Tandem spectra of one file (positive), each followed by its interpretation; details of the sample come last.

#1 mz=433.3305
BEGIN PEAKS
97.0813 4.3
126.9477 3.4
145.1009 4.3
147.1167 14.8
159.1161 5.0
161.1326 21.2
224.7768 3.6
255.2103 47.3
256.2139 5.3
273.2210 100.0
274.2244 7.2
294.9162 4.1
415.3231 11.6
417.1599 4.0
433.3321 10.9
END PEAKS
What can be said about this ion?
Fragments: 273.2210 C19H29O+, 255.2103 C19H27+. The ion is C27H45O4+. It comes off at 381 s.

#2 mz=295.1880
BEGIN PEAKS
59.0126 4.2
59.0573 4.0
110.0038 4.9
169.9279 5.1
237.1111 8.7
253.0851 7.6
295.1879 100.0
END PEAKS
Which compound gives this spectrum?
Unknown. It comes off at 174 s.

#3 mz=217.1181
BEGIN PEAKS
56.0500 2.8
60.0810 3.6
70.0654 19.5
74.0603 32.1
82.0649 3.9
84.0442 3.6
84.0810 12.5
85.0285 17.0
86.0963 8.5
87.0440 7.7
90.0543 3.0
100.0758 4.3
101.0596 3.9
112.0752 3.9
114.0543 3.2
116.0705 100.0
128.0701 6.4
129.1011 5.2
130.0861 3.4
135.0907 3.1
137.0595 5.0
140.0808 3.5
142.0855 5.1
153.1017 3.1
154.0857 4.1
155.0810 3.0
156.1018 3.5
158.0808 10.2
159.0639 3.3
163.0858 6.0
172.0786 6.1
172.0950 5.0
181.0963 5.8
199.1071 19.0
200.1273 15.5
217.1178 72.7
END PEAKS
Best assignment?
Fragments: 116.0705 C5H10NO2+, 74.0603 C3H8NO+. Ion C9H17N2O4+, likely [M+H]+ of C9H16N2O4; structure open. Likely class: Carboxylic acids and derivatives. It comes off at 21 s.

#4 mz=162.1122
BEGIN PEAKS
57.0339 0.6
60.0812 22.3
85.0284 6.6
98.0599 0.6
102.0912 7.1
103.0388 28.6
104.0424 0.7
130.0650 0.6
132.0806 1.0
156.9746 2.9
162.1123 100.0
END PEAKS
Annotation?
Peaks explained: 103.0388 C4H7O3+, 102.0912 C5H12NO+, 85.0284 C4H5O2+, 60.0812 C3H10N+. The ion is C7H16NO3+. It comes off at 16 s.

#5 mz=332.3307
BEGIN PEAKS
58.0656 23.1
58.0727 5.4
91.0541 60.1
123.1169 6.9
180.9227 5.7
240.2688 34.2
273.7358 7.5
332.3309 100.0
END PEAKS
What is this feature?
Main product ions: 240.2688 C16H34N+, 91.0541 C7H7+. The ion is C23H42N+. Likely class: Benzene and substituted derivatives. It comes off at 421 s.

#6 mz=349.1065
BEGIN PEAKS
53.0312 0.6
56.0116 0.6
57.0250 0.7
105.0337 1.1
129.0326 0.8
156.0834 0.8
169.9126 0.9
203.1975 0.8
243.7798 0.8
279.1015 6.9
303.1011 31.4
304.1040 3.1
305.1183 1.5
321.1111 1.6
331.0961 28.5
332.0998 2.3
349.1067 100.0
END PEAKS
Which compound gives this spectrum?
Peaks explained: 331.0961 C21H15O4+, 321.1111 C20H17O4+, 303.1011 C20H15O3+, 279.1015 C18H15O3+. Ion C21H17O5+, likely [M+H]+ of C21H16O5; structure open. It comes off at 278 s.
Ranked candidates for C21H16O5 [M+H]+: Cc1cc2oc(=O)c(CC(=O)O)c(C)c2c2occ(-c3ccccc3)c12 (12%); Cc1c(CC(=O)O)c(=O)oc2c(C)c3occ(-c4ccccc4)c3cc12 (3%); none of these (85%)

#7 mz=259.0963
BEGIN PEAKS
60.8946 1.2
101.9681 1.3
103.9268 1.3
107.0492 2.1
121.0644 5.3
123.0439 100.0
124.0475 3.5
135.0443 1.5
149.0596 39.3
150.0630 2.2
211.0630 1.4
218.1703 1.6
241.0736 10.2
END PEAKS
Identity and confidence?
Main product ions: 149.0596 C9H9O2+, 135.0443 C8H7O2+, 123.0439 C7H7O2+, 121.0644 C8H9O+, 107.0492 C7H7O+. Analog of Equol (Oc1ccc(C2COc3cc(O)ccc3C2)cc1); mass difference +15.9949, +O. (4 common, 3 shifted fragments) That gives C15H14O4 ([M+H]+). The scaffold is a hypothesis. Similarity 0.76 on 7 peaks. It comes off at 220 s.

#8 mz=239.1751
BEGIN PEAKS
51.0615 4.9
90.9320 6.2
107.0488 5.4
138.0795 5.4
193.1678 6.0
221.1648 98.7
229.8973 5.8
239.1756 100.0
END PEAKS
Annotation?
Main product ions: 221.1648 C13H21N2O+, 107.0488 C7H7O+. The ion is C13H23N2O2+. It comes off at 181 s.

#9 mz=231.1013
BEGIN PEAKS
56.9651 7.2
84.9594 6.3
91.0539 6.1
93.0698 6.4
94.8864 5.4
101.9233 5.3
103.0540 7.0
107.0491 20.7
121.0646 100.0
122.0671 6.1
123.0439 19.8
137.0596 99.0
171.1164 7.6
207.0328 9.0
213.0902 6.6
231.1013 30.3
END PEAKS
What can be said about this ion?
Fragments: 213.0902 C14H13O2+, 137.0596 C8H9O2+, 121.0646 C8H9O+, 107.0491 C7H7O+. [M+H]+ of C14H14O3. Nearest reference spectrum Dihydroresveratrol, Oc1ccc(CCc2cc(O)cc(O)c2)cc1; the fit is partial, so an isomer is as likely. Compound class: Stilbenes. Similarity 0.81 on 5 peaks. It comes off at 219 s.

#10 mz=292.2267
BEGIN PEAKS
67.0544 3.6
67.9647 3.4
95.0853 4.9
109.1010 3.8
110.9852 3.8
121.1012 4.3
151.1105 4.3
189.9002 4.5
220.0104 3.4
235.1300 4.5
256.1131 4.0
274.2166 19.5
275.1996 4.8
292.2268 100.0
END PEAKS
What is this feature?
Peaks explained: 274.2166 C18H28NO+, 95.0853 C7H11+. The ion is C18H30NO2+. It comes off at 238 s.

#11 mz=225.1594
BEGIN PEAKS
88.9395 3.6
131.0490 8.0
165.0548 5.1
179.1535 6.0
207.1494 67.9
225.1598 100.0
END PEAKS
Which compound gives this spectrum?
Fragment formulas: 207.1494 C12H19N2O+, 179.1535 C11H19N2+. Ion C12H21N2O2+, likely [M+H]+ of C12H20N2O2; structure open. It comes off at 145 s.

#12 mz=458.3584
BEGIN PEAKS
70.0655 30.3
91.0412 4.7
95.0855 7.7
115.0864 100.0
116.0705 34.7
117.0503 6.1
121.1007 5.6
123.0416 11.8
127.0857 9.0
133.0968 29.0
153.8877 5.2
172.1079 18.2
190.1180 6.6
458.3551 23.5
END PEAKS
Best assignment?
Peaks explained: 116.0705 C5H10NO2+, 115.0864 C5H11N2O+. The ion is C24H48N3O5+. Likely class: Carboxylic acids and derivatives. It comes off at 339 s.

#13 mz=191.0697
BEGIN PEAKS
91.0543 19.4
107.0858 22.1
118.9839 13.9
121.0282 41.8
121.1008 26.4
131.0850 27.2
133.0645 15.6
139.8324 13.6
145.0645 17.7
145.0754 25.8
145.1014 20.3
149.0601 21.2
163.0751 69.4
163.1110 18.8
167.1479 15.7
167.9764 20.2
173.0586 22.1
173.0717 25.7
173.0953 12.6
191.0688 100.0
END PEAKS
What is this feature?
The ion is C11H11O3+. It comes off at 167 s.

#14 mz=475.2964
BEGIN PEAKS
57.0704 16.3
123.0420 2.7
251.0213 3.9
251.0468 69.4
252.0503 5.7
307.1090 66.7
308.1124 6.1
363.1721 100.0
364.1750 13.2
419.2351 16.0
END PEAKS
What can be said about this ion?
Assigned ions: 363.1721 C20H28O4P+, 251.0468 C12H12O4P+. Ion C28H44O4P+, likely [M+H]+ of C28H43O4P; structure open. Likely class: Organic phosphoric acids and derivatives. It comes off at 470 s.
Ranked candidates for C28H43O4P [M+H]+: bis(2,4-ditert-butylphenyl) hydrogen phosphate, CC(C)(C)c1ccc(OP(=O)(O)Oc2ccc(C(C)(C)C)cc2C(C)(C)C)c(C(C)(C)C)c1 (30%); bis(2,6-ditert-butylphenyl) hydrogen phosphate, CC(C)(C)c1cccc(C(C)(C)C)c1OP(=O)(O)Oc1c(C(C)(C)C)cccc1C(C)(C)C (7%); CC(C)(C)CC(C)(C)c1ccc(OP(=O)(O)Oc2ccc(C(C)(C)CC(C)(C)C)cc2)cc1 (4%); bis(3,5-ditert-butylphenyl) hydrogen phosphate, CC(C)(C)c1cc(OP(=O)(O)Oc2cc(C(C)(C)C)cc(C(C)(C)C)c2)cc(C(C)(C)C)c1 (3%); none of these (56%)

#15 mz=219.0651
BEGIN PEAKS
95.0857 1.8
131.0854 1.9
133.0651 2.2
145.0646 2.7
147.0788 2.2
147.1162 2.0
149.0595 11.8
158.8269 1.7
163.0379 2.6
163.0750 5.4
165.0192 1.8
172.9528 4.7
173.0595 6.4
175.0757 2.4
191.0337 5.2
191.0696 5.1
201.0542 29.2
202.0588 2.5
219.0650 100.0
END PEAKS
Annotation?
Assigned ions: 201.0542 C12H9O3+, 173.0595 C11H9O2+, 163.0750 C10H11O2+, 149.0595 C9H9O2+. Ion C12H11O4+, likely [M+H]+ of C12H10O4; structure open. It comes off at 164 s.

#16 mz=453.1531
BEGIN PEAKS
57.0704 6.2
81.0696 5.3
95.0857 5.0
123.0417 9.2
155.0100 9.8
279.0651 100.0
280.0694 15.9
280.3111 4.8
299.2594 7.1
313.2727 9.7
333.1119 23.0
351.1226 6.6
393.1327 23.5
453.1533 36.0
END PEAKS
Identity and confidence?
Main product ions: 393.1327 C23H21O6+, 351.1226 C21H19O5+, 333.1119 C21H17O4+, 279.0651 C17H11O4+. The ion is C25H25O8+. Likely class: Flavonoids. It comes off at 367 s.

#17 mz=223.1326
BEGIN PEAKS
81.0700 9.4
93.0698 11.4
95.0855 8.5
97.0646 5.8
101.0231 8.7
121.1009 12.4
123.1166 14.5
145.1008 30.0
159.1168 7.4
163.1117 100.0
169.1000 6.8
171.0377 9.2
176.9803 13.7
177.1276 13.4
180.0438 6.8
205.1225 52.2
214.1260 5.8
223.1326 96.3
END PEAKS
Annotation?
Fragment formulas: 205.1225 C13H17O2+, 177.1276 C12H17O+, 163.1117 C11H15O+, 145.1008 C11H13+, 123.1166 C9H15+, 121.1009 C9H13+. The ion is C13H19O3+. It comes off at 207 s.

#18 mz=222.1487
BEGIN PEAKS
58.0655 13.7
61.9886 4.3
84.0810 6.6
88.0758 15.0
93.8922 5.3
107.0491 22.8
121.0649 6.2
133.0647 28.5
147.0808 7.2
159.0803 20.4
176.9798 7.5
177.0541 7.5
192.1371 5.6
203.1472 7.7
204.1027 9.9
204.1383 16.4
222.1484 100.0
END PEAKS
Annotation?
Fragment formulas: 204.1383 C13H18NO+, 159.0803 C11H11O+, 133.0647 C9H9O+, 107.0491 C7H7O+. The ion is C13H20NO2+. It comes off at 29 s.

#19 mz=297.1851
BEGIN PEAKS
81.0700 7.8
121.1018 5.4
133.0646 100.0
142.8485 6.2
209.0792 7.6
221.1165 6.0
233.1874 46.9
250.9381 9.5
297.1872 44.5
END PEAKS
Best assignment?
Unassigned. It comes off at 325 s.

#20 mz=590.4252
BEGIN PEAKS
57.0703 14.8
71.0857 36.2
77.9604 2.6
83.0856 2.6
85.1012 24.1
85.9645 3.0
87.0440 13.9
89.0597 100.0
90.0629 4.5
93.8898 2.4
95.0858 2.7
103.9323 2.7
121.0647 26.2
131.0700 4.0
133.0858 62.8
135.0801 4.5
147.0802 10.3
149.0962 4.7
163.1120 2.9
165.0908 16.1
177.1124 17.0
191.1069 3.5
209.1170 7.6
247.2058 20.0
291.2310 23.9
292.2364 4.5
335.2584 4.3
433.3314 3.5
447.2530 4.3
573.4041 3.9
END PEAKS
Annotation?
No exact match. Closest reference: Nonoxynol-9, CCCCCCCCCc1ccc(OCCOCCOCCOCCOCCOCCOCCOCCOCCO)cc1 ([M+NH4]+ 634.4525), shifted by -44.0262 (-C2H4O). 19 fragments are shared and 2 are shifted. Ion C31H60NO9+, neutral C31H56O9. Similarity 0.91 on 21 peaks. It comes off at 409 s.

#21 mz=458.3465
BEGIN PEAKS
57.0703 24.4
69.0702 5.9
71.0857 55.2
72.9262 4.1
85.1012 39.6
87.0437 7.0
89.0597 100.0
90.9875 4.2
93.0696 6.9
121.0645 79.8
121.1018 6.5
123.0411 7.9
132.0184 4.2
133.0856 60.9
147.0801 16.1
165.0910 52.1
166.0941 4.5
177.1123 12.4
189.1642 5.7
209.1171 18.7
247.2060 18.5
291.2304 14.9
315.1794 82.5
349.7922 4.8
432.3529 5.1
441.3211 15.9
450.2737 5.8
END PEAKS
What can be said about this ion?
Fragments: 315.1794 C16H27O6+, 165.0910 C10H13O2+, 121.0645 C8H9O+, 71.0857 C5H11+. The ion is C25H48NO6+. Likely class: Benzene and substituted derivatives. It comes off at 412 s.

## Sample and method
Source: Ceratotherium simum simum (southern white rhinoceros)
Instrument: Q Exactive
Health: healthy
Method: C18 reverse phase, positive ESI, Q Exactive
Extract: methanol-water (1:1)
Material: feces
Sex: female
Project: SD Zoo - Rhino fecal samples 2019
Tags: Rhino, fecal
Repository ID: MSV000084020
